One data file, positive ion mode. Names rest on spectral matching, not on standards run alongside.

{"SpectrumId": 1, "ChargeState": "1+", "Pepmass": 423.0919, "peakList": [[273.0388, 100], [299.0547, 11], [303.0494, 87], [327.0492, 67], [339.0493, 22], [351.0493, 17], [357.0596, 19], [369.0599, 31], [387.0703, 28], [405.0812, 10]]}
C19H18O11, seen as [M+H]+. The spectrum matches Mangiferin, O=c1c2cc(O)c(O)cc2oc2cc(O)c(C3OC(CO)C(O)C(O)C3O)c(O)c12 (MSI level 2). Retention time: 3.1 min.
Assigned peaks: m/z 273.0388 C14H9O6+ (C5H10O5 lost); m/z 299.0547 C16H11O6+ (C3H8O5 lost); m/z 303.0494 C15H11O7+ (C4H8O4 lost); m/z 327.0492 C17H11O7+ (C2H8O4 lost); m/z 339.0493 C18H11O7+ (CH8O4 lost); m/z 351.0493 C19H11O7+ (H8O4 lost); m/z 357.0596 C18H13O8+ (CH6O3 lost); m/z 369.0599 C19H13O8+ (3 H2O lost); m/z 387.0703 C19H15O9+ (2 H2O lost); m/z 405.0812 C19H17O10+ (H2O lost)

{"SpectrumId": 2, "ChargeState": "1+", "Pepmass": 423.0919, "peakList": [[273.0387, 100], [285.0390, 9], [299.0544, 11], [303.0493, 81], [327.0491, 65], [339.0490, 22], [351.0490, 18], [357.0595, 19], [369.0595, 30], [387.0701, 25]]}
Level 2: Mangiferin | C19H18O11 | [M+H]+ | O=c1c2cc(O)c(O)cc2oc2cc(O)c(C3OC(CO)C(O)C(O)C3O)c(O)c12. Retention time: 3.2 min.
Assigned peaks: m/z 273.0387 C14H9O6+ (C5H10O5 lost); m/z 285.0390 C15H9O6+ (C4H10O5 lost); m/z 299.0544 C16H11O6+ (C3H8O5 lost); m/z 303.0493 C15H11O7+ (C4H8O4 lost); m/z 327.0491 C17H11O7+ (C2H8O4 lost); m/z 339.0490 C18H11O7+ (CH8O4 lost); m/z 351.0490 C19H11O7+ (H8O4 lost); m/z 357.0595 C18H13O8+ (CH6O3 lost); m/z 369.0595 C19H13O8+ (3 H2O lost); m/z 387.0701 C19H15O9+ (2 H2O lost)

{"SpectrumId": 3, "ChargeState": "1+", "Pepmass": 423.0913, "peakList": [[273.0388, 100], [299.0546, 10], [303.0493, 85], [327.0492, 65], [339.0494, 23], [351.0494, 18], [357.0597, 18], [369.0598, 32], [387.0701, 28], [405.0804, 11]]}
Neutral formula C19H18O11 ([M+H]+); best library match Mangiferin, SMILES c1(O)c(C2OC(CO)C(O)C(O)C2O)c(O)cc2oc3cc(O)c(O)cc3c(=O)c12. Retention time: 3.2 min.
Assigned peaks: m/z 273.0388 C14H9O6+ (C5H10O5 lost); m/z 299.0546 C16H11O6+ (C3H8O5 lost); m/z 303.0493 C15H11O7+ (C4H8O4 lost); m/z 327.0492 C17H11O7+ (C2H8O4 lost); m/z 339.0494 C18H11O7+ (CH8O4 lost); m/z 351.0494 C19H11O7+ (H8O4 lost); m/z 357.0597 C18H13O8+ (CH6O3 lost); m/z 369.0598 C19H13O8+ (3 H2O lost); m/z 387.0701 C19H15O9+ (2 H2O lost); m/z 405.0804 C19H17O10+ (H2O lost)

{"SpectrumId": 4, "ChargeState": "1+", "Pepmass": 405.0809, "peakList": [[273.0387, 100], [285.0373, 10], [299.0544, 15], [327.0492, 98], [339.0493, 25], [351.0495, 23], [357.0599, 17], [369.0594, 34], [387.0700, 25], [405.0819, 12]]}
[M+H-H2O]+ of Mangiferin (C19H18O11); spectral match. O=c1c2cc(O)c(O)cc2oc2cc(O)c(C3OC(CO)C(O)C(O)C3O)c(O)c12. Retention time: 3.2 min.
Assigned peaks: m/z 273.0387 C14H9O6+ (C5H8O4 lost); m/z 299.0544 C16H11O6+ (C3H6O4 lost); m/z 327.0492 C17H11O7+ (C2H6O3 lost); m/z 339.0493 C18H11O7+ (CH6O3 lost); m/z 351.0495 C19H11O7+ (3 H2O lost); m/z 357.0599 C18H13O8+ (CH4O2 lost); m/z 369.0594 C19H13O8+ (2 H2O lost); m/z 387.0700 C19H15O9+ (H2O lost); m/z 405.0819 precursor

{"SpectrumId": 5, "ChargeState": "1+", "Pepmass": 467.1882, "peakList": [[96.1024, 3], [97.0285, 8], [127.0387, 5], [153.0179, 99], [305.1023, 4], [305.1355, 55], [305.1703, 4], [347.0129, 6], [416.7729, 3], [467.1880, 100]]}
Ion C21H32NaO10+, likely [M+Na]+ of C21H32O10; structure open. Confidence 0.96. Retention time: 3.3 min.
Assigned peaks: m/z 97.0285 C5H5O2+; m/z 127.0387 C6H7O3+; m/z 153.0179 C7H5O4+; m/z 305.1355 C15H22NaO5+ (C6H10O5 lost); m/z 467.1880 precursor

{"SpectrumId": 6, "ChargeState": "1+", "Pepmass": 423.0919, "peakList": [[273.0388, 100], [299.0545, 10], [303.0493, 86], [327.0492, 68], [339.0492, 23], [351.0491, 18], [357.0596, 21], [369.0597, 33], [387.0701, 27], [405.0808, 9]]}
C19H18O11, seen as [M+H]+. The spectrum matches Mangiferin, O=c1c2cc(O)c(O)cc2oc2cc(O)c(C3OC(CO)C(O)C(O)C3O)c(O)c12 (MSI level 2). Retention time: 3.1 min.
Assigned peaks: m/z 273.0388 C14H9O6+ (C5H10O5 lost); m/z 299.0545 C16H11O6+ (C3H8O5 lost); m/z 303.0493 C15H11O7+ (C4H8O4 lost); m/z 327.0492 C17H11O7+ (C2H8O4 lost); m/z 339.0492 C18H11O7+ (CH8O4 lost); m/z 351.0491 C19H11O7+ (H8O4 lost); m/z 357.0596 C18H13O8+ (CH6O3 lost); m/z 369.0597 C19H13O8+ (3 H2O lost); m/z 387.0701 C19H15O9+ (2 H2O lost); m/z 405.0808 C19H17O10+ (H2O lost)

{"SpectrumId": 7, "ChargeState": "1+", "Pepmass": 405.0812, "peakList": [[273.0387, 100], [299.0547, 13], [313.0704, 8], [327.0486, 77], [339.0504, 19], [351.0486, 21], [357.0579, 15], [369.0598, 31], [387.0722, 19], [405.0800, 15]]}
Putatively Mangiferin (C19H18O11, [M+H-H2O]+): c12cc(O)c(O)cc1oc1cc(O)c(C3OC(CO)C(O)C(O)C3O)c(O)c1c2=O. Retention time: 3.1 min.
Assigned peaks: m/z 273.0387 C14H9O6+ (C5H8O4 lost); m/z 299.0547 C16H11O6+ (C3H6O4 lost); m/z 313.0704 C17H13O6+ (C2H4O4 lost); m/z 339.0504 C18H11O7+ (CH6O3 lost); m/z 369.0598 C19H13O8+ (2 H2O lost); m/z 387.0722 C19H15O9+ (H2O lost); m/z 405.0800 precursor

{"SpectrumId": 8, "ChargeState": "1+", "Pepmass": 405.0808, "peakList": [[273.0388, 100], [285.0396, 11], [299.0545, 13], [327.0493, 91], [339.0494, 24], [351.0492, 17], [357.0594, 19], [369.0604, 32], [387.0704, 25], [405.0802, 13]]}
C19H18O11, seen as [M+H-H2O]+. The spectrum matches Mangiferin, O=c1c2cc(O)c(O)cc2oc2cc(O)c(C3OC(CO)C(O)C(O)C3O)c(O)c12 (MSI level 2). Retention time: 3.2 min.
Assigned peaks: m/z 273.0388 C14H9O6+ (C5H8O4 lost); m/z 285.0396 C15H9O6+ (C4H8O4 lost); m/z 299.0545 C16H11O6+ (C3H6O4 lost); m/z 327.0493 C17H11O7+ (C2H6O3 lost); m/z 339.0494 C18H11O7+ (CH6O3 lost); m/z 351.0492 C19H11O7+ (3 H2O lost); m/z 357.0594 C18H13O8+ (CH4O2 lost); m/z 369.0604 C19H13O8+ (2 H2O lost); m/z 387.0704 C19H15O9+ (H2O lost); m/z 405.0802 precursor

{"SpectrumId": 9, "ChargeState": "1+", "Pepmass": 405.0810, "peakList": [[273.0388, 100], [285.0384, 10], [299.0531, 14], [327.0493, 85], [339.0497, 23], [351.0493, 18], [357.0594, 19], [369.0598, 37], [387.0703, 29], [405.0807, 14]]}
Ion formula C19H17O10+; adduct and structure open. Likely class: Benzopyrans. Confidence 1.00. Retention time: 3.3 min.
Assigned peaks: m/z 273.0388 C14H9O6+ (C5H8O4 lost); m/z 285.0384 C15H9O6+ (C4H8O4 lost); m/z 327.0493 C17H11O7+ (C2H6O3 lost); m/z 339.0497 C18H11O7+ (CH6O3 lost); m/z 351.0493 C19H11O7+ (3 H2O lost); m/z 357.0594 C18H13O8+ (CH4O2 lost); m/z 369.0598 C19H13O8+ (2 H2O lost); m/z 387.0703 C19H15O9+ (H2O lost); m/z 405.0807 precursor

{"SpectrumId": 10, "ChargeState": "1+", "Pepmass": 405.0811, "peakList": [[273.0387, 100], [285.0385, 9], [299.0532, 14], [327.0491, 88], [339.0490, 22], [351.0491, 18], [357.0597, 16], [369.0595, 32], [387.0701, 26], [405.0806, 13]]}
Ion formula C19H17O10+; adduct and structure open. Confidence 1.00. Retention time: 3.3 min.
Assigned peaks: m/z 273.0387 C14H9O6+ (C5H8O4 lost); m/z 285.0385 C15H9O6+ (C4H8O4 lost); m/z 327.0491 C17H11O7+ (C2H6O3 lost); m/z 339.0490 C18H11O7+ (CH6O3 lost); m/z 351.0491 C19H11O7+ (3 H2O lost); m/z 357.0597 C18H13O8+ (CH4O2 lost); m/z 369.0595 C19H13O8+ (2 H2O lost); m/z 387.0701 C19H15O9+ (H2O lost); m/z 405.0806 precursor

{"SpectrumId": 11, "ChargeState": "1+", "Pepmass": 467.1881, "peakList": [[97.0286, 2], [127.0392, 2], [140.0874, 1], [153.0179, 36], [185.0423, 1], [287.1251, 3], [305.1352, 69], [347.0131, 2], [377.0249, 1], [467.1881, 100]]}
Ion C21H32NaO10+, likely [M+Na]+ of C21H32O10; structure open. Confidence 0.99. Retention time: 3.3 min.
Assigned peaks: m/z 153.0179 C7H5O4+; m/z 287.1251 C15H20NaO4+ (C6H12O6 lost); m/z 305.1352 C15H22NaO5+ (C6H10O5 lost); m/z 467.1881 precursor

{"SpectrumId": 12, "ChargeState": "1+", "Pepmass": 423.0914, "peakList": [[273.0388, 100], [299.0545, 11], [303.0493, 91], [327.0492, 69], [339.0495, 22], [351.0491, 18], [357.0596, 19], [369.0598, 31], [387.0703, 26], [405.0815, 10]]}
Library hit: Mangiferin; C19H18O11; [M+H]+; c1(=O)c2cc(O)c(O)cc2oc2cc(O)c(C3OC(CO)C(O)C(O)C3O)c(O)c12. Retention time: 3.2 min.
Assigned peaks: m/z 273.0388 C14H9O6+ (C5H10O5 lost); m/z 299.0545 C16H11O6+ (C3H8O5 lost); m/z 303.0493 C15H11O7+ (C4H8O4 lost); m/z 327.0492 C17H11O7+ (C2H8O4 lost); m/z 339.0495 C18H11O7+ (CH8O4 lost); m/z 351.0491 C19H11O7+ (H8O4 lost); m/z 357.0596 C18H13O8+ (CH6O3 lost); m/z 369.0598 C19H13O8+ (3 H2O lost); m/z 387.0703 C19H15O9+ (2 H2O lost); m/z 405.0815 C19H17O10+ (H2O lost)

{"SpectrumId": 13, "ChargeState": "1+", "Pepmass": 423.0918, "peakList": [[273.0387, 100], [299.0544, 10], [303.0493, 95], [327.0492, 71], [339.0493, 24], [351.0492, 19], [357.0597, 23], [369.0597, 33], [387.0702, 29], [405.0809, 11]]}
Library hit: Mangiferin; C19H18O11; [M+H]+; O=c1c2cc(O)c(O)cc2oc2cc(O)c(C3OC(CO)C(O)C(O)C3O)c(O)c12. Retention time: 3.2 min.
Assigned peaks: m/z 273.0387 C14H9O6+ (C5H10O5 lost); m/z 299.0544 C16H11O6+ (C3H8O5 lost); m/z 303.0493 C15H11O7+ (C4H8O4 lost); m/z 327.0492 C17H11O7+ (C2H8O4 lost); m/z 339.0493 C18H11O7+ (CH8O4 lost); m/z 351.0492 C19H11O7+ (H8O4 lost); m/z 357.0597 C18H13O8+ (CH6O3 lost); m/z 369.0597 C19H13O8+ (3 H2O lost); m/z 387.0702 C19H15O9+ (2 H2O lost); m/z 405.0809 C19H17O10+ (H2O lost)

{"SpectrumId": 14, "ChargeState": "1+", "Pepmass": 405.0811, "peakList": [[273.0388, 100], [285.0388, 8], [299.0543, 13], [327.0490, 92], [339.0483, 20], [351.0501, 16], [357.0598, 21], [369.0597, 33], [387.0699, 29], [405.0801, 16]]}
C19H18O11, seen as [M+H-H2O]+. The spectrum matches Mangiferin, O=c1c2cc(O)c(O)cc2oc2cc(O)c(C3OC(CO)C(O)C(O)C3O)c(O)c12 (MSI level 2). Retention time: 3.2 min.
Assigned peaks: m/z 273.0388 C14H9O6+ (C5H8O4 lost); m/z 285.0388 C15H9O6+ (C4H8O4 lost); m/z 299.0543 C16H11O6+ (C3H6O4 lost); m/z 327.0490 C17H11O7+ (C2H6O3 lost); m/z 351.0501 C19H11O7+ (3 H2O lost); m/z 357.0598 C18H13O8+ (CH4O2 lost); m/z 369.0597 C19H13O8+ (2 H2O lost); m/z 387.0699 C19H15O9+ (H2O lost); m/z 405.0801 precursor

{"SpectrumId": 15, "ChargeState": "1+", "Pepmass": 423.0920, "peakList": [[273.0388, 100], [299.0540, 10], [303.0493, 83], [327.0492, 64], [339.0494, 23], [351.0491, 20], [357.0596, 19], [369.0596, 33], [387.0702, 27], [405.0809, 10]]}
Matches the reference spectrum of Mangiferin. Formula C19H18O11, ion [M+H]+, structure O=c1c2cc(O)c(O)cc2oc2cc(O)c(C3OC(CO)C(O)C(O)C3O)c(O)c12. Retention time: 3.3 min.
Assigned peaks: m/z 273.0388 C14H9O6+ (C5H10O5 lost); m/z 299.0540 C16H11O6+ (C3H8O5 lost); m/z 303.0493 C15H11O7+ (C4H8O4 lost); m/z 327.0492 C17H11O7+ (C2H8O4 lost); m/z 339.0494 C18H11O7+ (CH8O4 lost); m/z 351.0491 C19H11O7+ (H8O4 lost); m/z 357.0596 C18H13O8+ (CH6O3 lost); m/z 369.0596 C19H13O8+ (3 H2O lost); m/z 387.0702 C19H15O9+ (2 H2O lost); m/z 405.0809 C19H17O10+ (H2O lost)

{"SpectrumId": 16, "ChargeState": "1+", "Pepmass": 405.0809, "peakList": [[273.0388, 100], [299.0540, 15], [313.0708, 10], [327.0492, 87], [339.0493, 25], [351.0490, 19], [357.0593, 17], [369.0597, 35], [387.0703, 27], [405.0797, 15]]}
Ion formula C19H17O10+; adduct and structure open. Confidence 1.00. Retention time: 3.3 min.
Assigned peaks: m/z 273.0388 C14H9O6+ (C5H8O4 lost); m/z 299.0540 C16H11O6+ (C3H6O4 lost); m/z 313.0708 C17H13O6+ (C2H4O4 lost); m/z 327.0492 C17H11O7+ (C2H6O3 lost); m/z 339.0493 C18H11O7+ (CH6O3 lost); m/z 351.0490 C19H11O7+ (3 H2O lost); m/z 357.0593 C18H13O8+ (CH4O2 lost); m/z 369.0597 C19H13O8+ (2 H2O lost); m/z 387.0703 C19H15O9+ (H2O lost); m/z 405.0797 precursor

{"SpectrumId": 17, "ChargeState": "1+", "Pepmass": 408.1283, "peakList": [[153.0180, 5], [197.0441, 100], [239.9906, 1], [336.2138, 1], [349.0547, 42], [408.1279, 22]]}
Ion C19H22NO9+, likely [M]+ of C19H22NO9; structure open. Likely class: Depsides and depsidones. Confidence 0.87. Retention time: 3.1 min.
Assigned peaks: m/z 153.0180 C7H5O4+; m/z 197.0441 C9H9O5+; m/z 349.0547 C16H13O9+ (C3H9N lost); m/z 408.1279 precursor
Ranked candidates for C19H22NO9 [M]+: 12% C[N+](C)(C)CCOC(=O)c1cc(O)c(O)c(OC(=O)c2cc(O)c(O)c(O)c2)c1 (in silico); 6% C[N+](C)(C)CCOC(=O)c1cc(O)c(OC(=O)c2cc(O)c(O)c(O)c2)c(O)c1 (in silico); 82% none of these

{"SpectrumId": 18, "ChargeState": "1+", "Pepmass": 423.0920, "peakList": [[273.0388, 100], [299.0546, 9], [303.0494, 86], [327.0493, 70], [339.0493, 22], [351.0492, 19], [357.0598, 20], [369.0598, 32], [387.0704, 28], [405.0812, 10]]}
[M+H]+ of Mangiferin (C19H18O11); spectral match. O=c1c2cc(O)c(O)cc2oc2cc(O)c(C3OC(CO)C(O)C(O)C3O)c(O)c12. Retention time: 3.3 min.
Assigned peaks: m/z 273.0388 C14H9O6+ (C5H10O5 lost); m/z 299.0546 C16H11O6+ (C3H8O5 lost); m/z 303.0494 C15H11O7+ (C4H8O4 lost); m/z 327.0493 C17H11O7+ (C2H8O4 lost); m/z 339.0493 C18H11O7+ (CH8O4 lost); m/z 351.0492 C19H11O7+ (H8O4 lost); m/z 357.0598 C18H13O8+ (CH6O3 lost); m/z 369.0598 C19H13O8+ (3 H2O lost); m/z 387.0704 C19H15O9+ (2 H2O lost); m/z 405.0812 C19H17O10+ (H2O lost)

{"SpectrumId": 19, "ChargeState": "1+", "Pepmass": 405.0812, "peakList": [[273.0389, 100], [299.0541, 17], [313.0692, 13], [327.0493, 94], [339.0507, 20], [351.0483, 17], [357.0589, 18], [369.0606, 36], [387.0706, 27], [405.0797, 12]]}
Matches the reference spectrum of Mangiferin. Formula C19H18O11, ion [M+H-H2O]+, structure C1(O)C(O)C(CO)OC(c2c(O)cc3oc4cc(O)c(O)cc4c(=O)c3c2O)C1O. Retention time: 3.1 min.
Assigned peaks: m/z 273.0389 C14H9O6+ (C5H8O4 lost); m/z 299.0541 C16H11O6+ (C3H6O4 lost); m/z 327.0493 C17H11O7+ (C2H6O3 lost); m/z 339.0507 C18H11O7+ (CH6O3 lost); m/z 369.0606 C19H13O8+ (2 H2O lost); m/z 387.0706 C19H15O9+ (H2O lost); m/z 405.0797 precursor

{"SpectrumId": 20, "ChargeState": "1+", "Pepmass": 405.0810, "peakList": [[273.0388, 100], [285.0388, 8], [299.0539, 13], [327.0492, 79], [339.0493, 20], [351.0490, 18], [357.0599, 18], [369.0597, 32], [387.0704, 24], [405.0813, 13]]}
Ion formula C19H17O10+; adduct and structure open. Confidence 1.00. Retention time: 3.3 min.
Assigned peaks: m/z 273.0388 C14H9O6+ (C5H8O4 lost); m/z 285.0388 C15H9O6+ (C4H8O4 lost); m/z 299.0539 C16H11O6+ (C3H6O4 lost); m/z 327.0492 C17H11O7+ (C2H6O3 lost); m/z 339.0493 C18H11O7+ (CH6O3 lost); m/z 351.0490 C19H11O7+ (3 H2O lost); m/z 357.0599 C18H13O8+ (CH4O2 lost); m/z 369.0597 C19H13O8+ (2 H2O lost); m/z 387.0704 C19H15O9+ (H2O lost); m/z 405.0813 precursor

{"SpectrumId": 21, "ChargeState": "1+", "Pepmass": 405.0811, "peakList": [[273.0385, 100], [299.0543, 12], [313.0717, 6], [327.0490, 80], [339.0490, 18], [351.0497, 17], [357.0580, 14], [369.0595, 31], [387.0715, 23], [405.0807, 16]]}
[M+H-H2O]+ of Mangiferin (C19H18O11); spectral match. O=c1c2cc(O)c(O)cc2oc2cc(O)c(C3OC(CO)C(O)C(O)C3O)c(O)c12. Retention time: 3.1 min.
Assigned peaks: m/z 273.0385 C14H9O6+ (C5H8O4 lost); m/z 299.0543 C16H11O6+ (C3H6O4 lost); m/z 313.0717 C17H13O6+ (C2H4O4 lost); m/z 327.0490 C17H11O7+ (C2H6O3 lost); m/z 339.0490 C18H11O7+ (CH6O3 lost); m/z 351.0497 C19H11O7+ (3 H2O lost); m/z 369.0595 C19H13O8+ (2 H2O lost); m/z 387.0715 C19H15O9+ (H2O lost); m/z 405.0807 precursor

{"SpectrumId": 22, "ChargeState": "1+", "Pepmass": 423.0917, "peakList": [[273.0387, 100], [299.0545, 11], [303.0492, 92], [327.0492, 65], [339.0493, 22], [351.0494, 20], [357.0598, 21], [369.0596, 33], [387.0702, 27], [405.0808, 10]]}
Level 2: Mangiferin | C19H18O11 | [M+H]+ | O=c1c2cc(O)c(O)cc2oc2cc(O)c(C3OC(CO)C(O)C(O)C3O)c(O)c12. Retention time: 3.3 min.
Assigned peaks: m/z 273.0387 C14H9O6+ (C5H10O5 lost); m/z 299.0545 C16H11O6+ (C3H8O5 lost); m/z 303.0492 C15H11O7+ (C4H8O4 lost); m/z 327.0492 C17H11O7+ (C2H8O4 lost); m/z 339.0493 C18H11O7+ (CH8O4 lost); m/z 351.0494 C19H11O7+ (H8O4 lost); m/z 357.0598 C18H13O8+ (CH6O3 lost); m/z 369.0596 C19H13O8+ (3 H2O lost); m/z 387.0702 C19H15O9+ (2 H2O lost); m/z 405.0808 C19H17O10+ (H2O lost)

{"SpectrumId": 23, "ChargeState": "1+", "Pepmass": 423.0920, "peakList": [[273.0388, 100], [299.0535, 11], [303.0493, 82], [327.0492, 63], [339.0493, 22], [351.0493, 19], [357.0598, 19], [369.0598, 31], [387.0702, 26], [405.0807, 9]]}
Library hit: Mangiferin; C19H18O11; [M+H]+; O=c1c2cc(O)c(O)cc2oc2cc(O)c(C3OC(CO)C(O)C(O)C3O)c(O)c12. Retention time: 3.2 min.
Assigned peaks: m/z 273.0388 C14H9O6+ (C5H10O5 lost); m/z 303.0493 C15H11O7+ (C4H8O4 lost); m/z 327.0492 C17H11O7+ (C2H8O4 lost); m/z 339.0493 C18H11O7+ (CH8O4 lost); m/z 351.0493 C19H11O7+ (H8O4 lost); m/z 357.0598 C18H13O8+ (CH6O3 lost); m/z 369.0598 C19H13O8+ (3 H2O lost); m/z 387.0702 C19H15O9+ (2 H2O lost); m/z 405.0807 C19H17O10+ (H2O lost)

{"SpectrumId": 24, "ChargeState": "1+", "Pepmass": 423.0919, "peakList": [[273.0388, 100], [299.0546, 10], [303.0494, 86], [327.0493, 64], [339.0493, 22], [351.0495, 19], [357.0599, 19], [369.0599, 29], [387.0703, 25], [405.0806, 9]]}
Neutral formula C19H18O11 ([M+H]+); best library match Mangiferin, SMILES O=c1c2cc(O)c(O)cc2oc2cc(O)c(C3OC(CO)C(O)C(O)C3O)c(O)c12. Retention time: 3.1 min.
Assigned peaks: m/z 273.0388 C14H9O6+ (C5H10O5 lost); m/z 299.0546 C16H11O6+ (C3H8O5 lost); m/z 303.0494 C15H11O7+ (C4H8O4 lost); m/z 327.0493 C17H11O7+ (C2H8O4 lost); m/z 339.0493 C18H11O7+ (CH8O4 lost); m/z 351.0495 C19H11O7+ (H8O4 lost); m/z 357.0599 C18H13O8+ (CH6O3 lost); m/z 369.0599 C19H13O8+ (3 H2O lost); m/z 387.0703 C19H15O9+ (2 H2O lost); m/z 405.0806 C19H17O10+ (H2O lost)

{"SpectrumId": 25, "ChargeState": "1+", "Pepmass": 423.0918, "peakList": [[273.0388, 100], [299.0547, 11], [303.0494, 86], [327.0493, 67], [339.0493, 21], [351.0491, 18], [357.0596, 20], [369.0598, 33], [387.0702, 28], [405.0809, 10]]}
Level 2: Mangiferin | C19H18O11 | [M+H]+ | O=c1c2cc(O)c(O)cc2oc2cc(O)c(C3OC(CO)C(O)C(O)C3O)c(O)c12. Retention time: 3.3 min.
Assigned peaks: m/z 273.0388 C14H9O6+ (C5H10O5 lost); m/z 299.0547 C16H11O6+ (C3H8O5 lost); m/z 303.0494 C15H11O7+ (C4H8O4 lost); m/z 327.0493 C17H11O7+ (C2H8O4 lost); m/z 339.0493 C18H11O7+ (CH8O4 lost); m/z 351.0491 C19H11O7+ (H8O4 lost); m/z 357.0596 C18H13O8+ (CH6O3 lost); m/z 369.0598 C19H13O8+ (3 H2O lost); m/z 387.0702 C19H15O9+ (2 H2O lost); m/z 405.0809 C19H17O10+ (H2O lost)

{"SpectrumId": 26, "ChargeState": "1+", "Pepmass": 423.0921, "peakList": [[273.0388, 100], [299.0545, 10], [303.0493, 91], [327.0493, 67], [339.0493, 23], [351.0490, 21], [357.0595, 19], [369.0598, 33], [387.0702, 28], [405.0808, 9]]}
[M+H]+ of Mangiferin (C19H18O11); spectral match. O=c1c2cc(O)c(O)cc2oc2cc(O)c(C3OC(CO)C(O)C(O)C3O)c(O)c12. Retention time: 3.2 min.
Assigned peaks: m/z 273.0388 C14H9O6+ (C5H10O5 lost); m/z 299.0545 C16H11O6+ (C3H8O5 lost); m/z 303.0493 C15H11O7+ (C4H8O4 lost); m/z 327.0493 C17H11O7+ (C2H8O4 lost); m/z 339.0493 C18H11O7+ (CH8O4 lost); m/z 351.0490 C19H11O7+ (H8O4 lost); m/z 357.0595 C18H13O8+ (CH6O3 lost); m/z 369.0598 C19H13O8+ (3 H2O lost); m/z 387.0702 C19H15O9+ (2 H2O lost); m/z 405.0808 C19H17O10+ (H2O lost)

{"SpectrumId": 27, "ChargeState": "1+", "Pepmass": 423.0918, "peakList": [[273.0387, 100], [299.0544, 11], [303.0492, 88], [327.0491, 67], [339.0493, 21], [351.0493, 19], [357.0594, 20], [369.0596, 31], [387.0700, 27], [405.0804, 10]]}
Neutral formula C19H18O11 ([M+H]+); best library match Mangiferin, SMILES c12cc(O)c(O)cc1c(=O)c1c(O)c(C3OC(CO)C(O)C(O)C3O)c(O)cc1o2. Retention time: 3.1 min.
Assigned peaks: m/z 273.0387 C14H9O6+ (C5H10O5 lost); m/z 299.0544 C16H11O6+ (C3H8O5 lost); m/z 303.0492 C15H11O7+ (C4H8O4 lost); m/z 327.0491 C17H11O7+ (C2H8O4 lost); m/z 339.0493 C18H11O7+ (CH8O4 lost); m/z 351.0493 C19H11O7+ (H8O4 lost); m/z 357.0594 C18H13O8+ (CH6O3 lost); m/z 369.0596 C19H13O8+ (3 H2O lost); m/z 387.0700 C19H15O9+ (2 H2O lost); m/z 405.0804 C19H17O10+ (H2O lost)

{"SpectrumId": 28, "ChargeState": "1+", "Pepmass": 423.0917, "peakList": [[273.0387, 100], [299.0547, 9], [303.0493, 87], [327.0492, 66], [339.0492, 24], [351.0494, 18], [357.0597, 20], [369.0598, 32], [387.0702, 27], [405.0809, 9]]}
C19H18O11, seen as [M+H]+. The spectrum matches Mangiferin, O=c1c2cc(O)c(O)cc2oc2cc(O)c(C3OC(CO)C(O)C(O)C3O)c(O)c12 (MSI level 2). Retention time: 3.2 min.
Assigned peaks: m/z 273.0387 C14H9O6+ (C5H10O5 lost); m/z 299.0547 C16H11O6+ (C3H8O5 lost); m/z 303.0493 C15H11O7+ (C4H8O4 lost); m/z 327.0492 C17H11O7+ (C2H8O4 lost); m/z 339.0492 C18H11O7+ (CH8O4 lost); m/z 351.0494 C19H11O7+ (H8O4 lost); m/z 357.0597 C18H13O8+ (CH6O3 lost); m/z 369.0598 C19H13O8+ (3 H2O lost); m/z 387.0702 C19H15O9+ (2 H2O lost); m/z 405.0809 C19H17O10+ (H2O lost)

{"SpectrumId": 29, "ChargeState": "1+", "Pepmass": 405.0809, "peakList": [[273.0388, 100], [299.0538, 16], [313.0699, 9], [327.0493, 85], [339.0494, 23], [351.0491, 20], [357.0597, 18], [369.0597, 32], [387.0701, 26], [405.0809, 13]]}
Ion formula C19H17O10+; adduct and structure open. Likely class: Benzopyrans. Confidence 1.00. Retention time: 3.3 min.
Assigned peaks: m/z 273.0388 C14H9O6+ (C5H8O4 lost); m/z 313.0699 C17H13O6+ (C2H4O4 lost); m/z 327.0493 C17H11O7+ (C2H6O3 lost); m/z 339.0494 C18H11O7+ (CH6O3 lost); m/z 351.0491 C19H11O7+ (3 H2O lost); m/z 357.0597 C18H13O8+ (CH4O2 lost); m/z 369.0597 C19H13O8+ (2 H2O lost); m/z 387.0701 C19H15O9+ (H2O lost); m/z 405.0809 precursor

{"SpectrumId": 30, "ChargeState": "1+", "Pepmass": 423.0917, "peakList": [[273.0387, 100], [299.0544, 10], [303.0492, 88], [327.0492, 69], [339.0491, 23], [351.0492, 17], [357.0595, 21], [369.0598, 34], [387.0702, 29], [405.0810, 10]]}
Level 2: Mangiferin | C19H18O11 | [M+H]+ | O=c1c2cc(O)c(O)cc2oc2cc(O)c(C3OC(CO)C(O)C(O)C3O)c(O)c12. Retention time: 3.2 min.
Assigned peaks: m/z 273.0387 C14H9O6+ (C5H10O5 lost); m/z 299.0544 C16H11O6+ (C3H8O5 lost); m/z 303.0492 C15H11O7+ (C4H8O4 lost); m/z 327.0492 C17H11O7+ (C2H8O4 lost); m/z 339.0491 C18H11O7+ (CH8O4 lost); m/z 351.0492 C19H11O7+ (H8O4 lost); m/z 357.0595 C18H13O8+ (CH6O3 lost); m/z 369.0598 C19H13O8+ (3 H2O lost); m/z 387.0702 C19H15O9+ (2 H2O lost); m/z 405.0810 C19H17O10+ (H2O lost)

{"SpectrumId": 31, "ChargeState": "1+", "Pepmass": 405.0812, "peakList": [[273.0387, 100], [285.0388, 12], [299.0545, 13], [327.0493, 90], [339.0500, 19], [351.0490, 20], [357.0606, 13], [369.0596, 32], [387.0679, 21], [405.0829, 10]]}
Neutral formula C19H18O11 ([M+H-H2O]+); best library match Mangiferin, SMILES O=c1c2cc(O)c(O)cc2oc2cc(O)c(C3OC(CO)C(O)C(O)C3O)c(O)c12. Retention time: 3.2 min.
Assigned peaks: m/z 273.0387 C14H9O6+ (C5H8O4 lost); m/z 285.0388 C15H9O6+ (C4H8O4 lost); m/z 299.0545 C16H11O6+ (C3H6O4 lost); m/z 327.0493 C17H11O7+ (C2H6O3 lost); m/z 339.0500 C18H11O7+ (CH6O3 lost); m/z 351.0490 C19H11O7+ (3 H2O lost); m/z 357.0606 C18H13O8+ (CH4O2 lost); m/z 369.0596 C19H13O8+ (2 H2O lost); m/z 405.0829 precursor

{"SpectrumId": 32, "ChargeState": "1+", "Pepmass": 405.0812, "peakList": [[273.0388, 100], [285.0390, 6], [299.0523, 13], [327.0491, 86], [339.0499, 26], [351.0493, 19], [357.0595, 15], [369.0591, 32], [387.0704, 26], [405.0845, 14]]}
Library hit: Mangiferin; C19H18O11; [M+H-H2O]+; O=c1c2cc(O)c(O)cc2oc2cc(O)c(C3OC(CO)C(O)C(O)C3O)c(O)c12. Retention time: 3.2 min.
Assigned peaks: m/z 273.0388 C14H9O6+ (C5H8O4 lost); m/z 285.0390 C15H9O6+ (C4H8O4 lost); m/z 327.0491 C17H11O7+ (C2H6O3 lost); m/z 339.0499 C18H11O7+ (CH6O3 lost); m/z 351.0493 C19H11O7+ (3 H2O lost); m/z 357.0595 C18H13O8+ (CH4O2 lost); m/z 387.0704 C19H15O9+ (H2O lost); m/z 405.0845 precursor

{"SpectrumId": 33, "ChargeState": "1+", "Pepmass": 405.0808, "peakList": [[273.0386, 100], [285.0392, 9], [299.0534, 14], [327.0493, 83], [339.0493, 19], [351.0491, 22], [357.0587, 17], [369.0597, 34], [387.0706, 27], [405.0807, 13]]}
[M+H-H2O]+ of Mangiferin (C19H18O11); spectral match. O=c1c2cc(O)c(O)cc2oc2cc(O)c(C3OC(CO)C(O)C(O)C3O)c(O)c12. Retention time: 3.2 min.
Assigned peaks: m/z 273.0386 C14H9O6+ (C5H8O4 lost); m/z 285.0392 C15H9O6+ (C4H8O4 lost); m/z 327.0493 C17H11O7+ (C2H6O3 lost); m/z 339.0493 C18H11O7+ (CH6O3 lost); m/z 351.0491 C19H11O7+ (3 H2O lost); m/z 369.0597 C19H13O8+ (2 H2O lost); m/z 387.0706 C19H15O9+ (H2O lost); m/z 405.0807 precursor

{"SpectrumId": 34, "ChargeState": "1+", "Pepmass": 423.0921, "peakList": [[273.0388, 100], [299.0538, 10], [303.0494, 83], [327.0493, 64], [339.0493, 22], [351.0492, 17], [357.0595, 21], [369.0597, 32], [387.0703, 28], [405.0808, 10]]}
Putatively Mangiferin (C19H18O11, [M+H]+): O=c1c2cc(O)c(O)cc2oc2cc(O)c(C3OC(CO)C(O)C(O)C3O)c(O)c12. Retention time: 3.2 min.
Assigned peaks: m/z 273.0388 C14H9O6+ (C5H10O5 lost); m/z 303.0494 C15H11O7+ (C4H8O4 lost); m/z 327.0493 C17H11O7+ (C2H8O4 lost); m/z 339.0493 C18H11O7+ (CH8O4 lost); m/z 351.0492 C19H11O7+ (H8O4 lost); m/z 357.0595 C18H13O8+ (CH6O3 lost); m/z 369.0597 C19H13O8+ (3 H2O lost); m/z 387.0703 C19H15O9+ (2 H2O lost); m/z 405.0808 C19H17O10+ (H2O lost)

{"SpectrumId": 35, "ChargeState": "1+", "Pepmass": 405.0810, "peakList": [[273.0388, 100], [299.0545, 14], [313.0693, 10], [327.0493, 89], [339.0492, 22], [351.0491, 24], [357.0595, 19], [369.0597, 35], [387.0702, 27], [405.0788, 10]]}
Ion formula C19H17O10+; adduct and structure open. Confidence 1.00. Retention time: 3.3 min.
Assigned peaks: m/z 273.0388 C14H9O6+ (C5H8O4 lost); m/z 299.0545 C16H11O6+ (C3H6O4 lost); m/z 327.0493 C17H11O7+ (C2H6O3 lost); m/z 339.0492 C18H11O7+ (CH6O3 lost); m/z 351.0491 C19H11O7+ (3 H2O lost); m/z 357.0595 C18H13O8+ (CH4O2 lost); m/z 369.0597 C19H13O8+ (2 H2O lost); m/z 387.0702 C19H15O9+ (H2O lost); m/z 405.0788 precursor

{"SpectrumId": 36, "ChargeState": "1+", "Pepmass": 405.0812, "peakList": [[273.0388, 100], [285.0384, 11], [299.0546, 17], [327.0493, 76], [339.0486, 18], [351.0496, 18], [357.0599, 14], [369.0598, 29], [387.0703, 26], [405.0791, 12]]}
Level 2: Mangiferin | C19H18O11 | [M+H-H2O]+ | OC1C(O)C(CO)OC(c2c(O)cc3oc4cc(O)c(O)cc4c(=O)c3c2O)C1O. Retention time: 3.1 min.
Assigned peaks: m/z 273.0388 C14H9O6+ (C5H8O4 lost); m/z 285.0384 C15H9O6+ (C4H8O4 lost); m/z 299.0546 C16H11O6+ (C3H6O4 lost); m/z 327.0493 C17H11O7+ (C2H6O3 lost); m/z 351.0496 C19H11O7+ (3 H2O lost); m/z 357.0599 C18H13O8+ (CH4O2 lost); m/z 369.0598 C19H13O8+ (2 H2O lost); m/z 387.0703 C19H15O9+ (H2O lost); m/z 405.0791 precursor

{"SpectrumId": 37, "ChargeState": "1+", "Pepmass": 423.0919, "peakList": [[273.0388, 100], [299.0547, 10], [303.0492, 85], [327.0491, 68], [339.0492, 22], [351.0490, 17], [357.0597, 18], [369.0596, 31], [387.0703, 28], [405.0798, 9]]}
C19H18O11, seen as [M+H]+. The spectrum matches Mangiferin, c1(O)cc2oc3cc(O)c(O)cc3c(=O)c2c(O)c1C1OC(CO)C(O)C(O)C1O (MSI level 2). Retention time: 3.1 min.
Assigned peaks: m/z 273.0388 C14H9O6+ (C5H10O5 lost); m/z 299.0547 C16H11O6+ (C3H8O5 lost); m/z 303.0492 C15H11O7+ (C4H8O4 lost); m/z 327.0491 C17H11O7+ (C2H8O4 lost); m/z 339.0492 C18H11O7+ (CH8O4 lost); m/z 351.0490 C19H11O7+ (H8O4 lost); m/z 357.0597 C18H13O8+ (CH6O3 lost); m/z 369.0596 C19H13O8+ (3 H2O lost); m/z 387.0703 C19H15O9+ (2 H2O lost)

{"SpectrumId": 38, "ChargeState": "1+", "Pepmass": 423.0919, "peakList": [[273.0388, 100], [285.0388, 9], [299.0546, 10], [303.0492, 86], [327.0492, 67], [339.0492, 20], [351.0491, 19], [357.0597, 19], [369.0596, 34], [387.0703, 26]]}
[M+H]+, C19H18O11, Oc1cc2oc3cc(O)c(C4OC(CO)C(O)C(O)C4O)c(O)c3c(=O)c2cc1O, Mangiferin [level 2]. Retention time: 3.3 min.
Assigned peaks: m/z 273.0388 C14H9O6+ (C5H10O5 lost); m/z 285.0388 C15H9O6+ (C4H10O5 lost); m/z 299.0546 C16H11O6+ (C3H8O5 lost); m/z 303.0492 C15H11O7+ (C4H8O4 lost); m/z 327.0492 C17H11O7+ (C2H8O4 lost); m/z 339.0492 C18H11O7+ (CH8O4 lost); m/z 351.0491 C19H11O7+ (H8O4 lost); m/z 357.0597 C18H13O8+ (CH6O3 lost); m/z 369.0596 C19H13O8+ (3 H2O lost); m/z 387.0703 C19H15O9+ (2 H2O lost)

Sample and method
Organism: Mangifera indica
Instrument: Orbitrap Fusion
Study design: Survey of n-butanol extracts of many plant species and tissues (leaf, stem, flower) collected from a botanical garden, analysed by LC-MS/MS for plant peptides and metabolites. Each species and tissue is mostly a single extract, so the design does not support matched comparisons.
Material: stem
Setting: botanical garden, adult live plants
Project: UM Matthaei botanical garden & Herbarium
Tags: Plant peptides
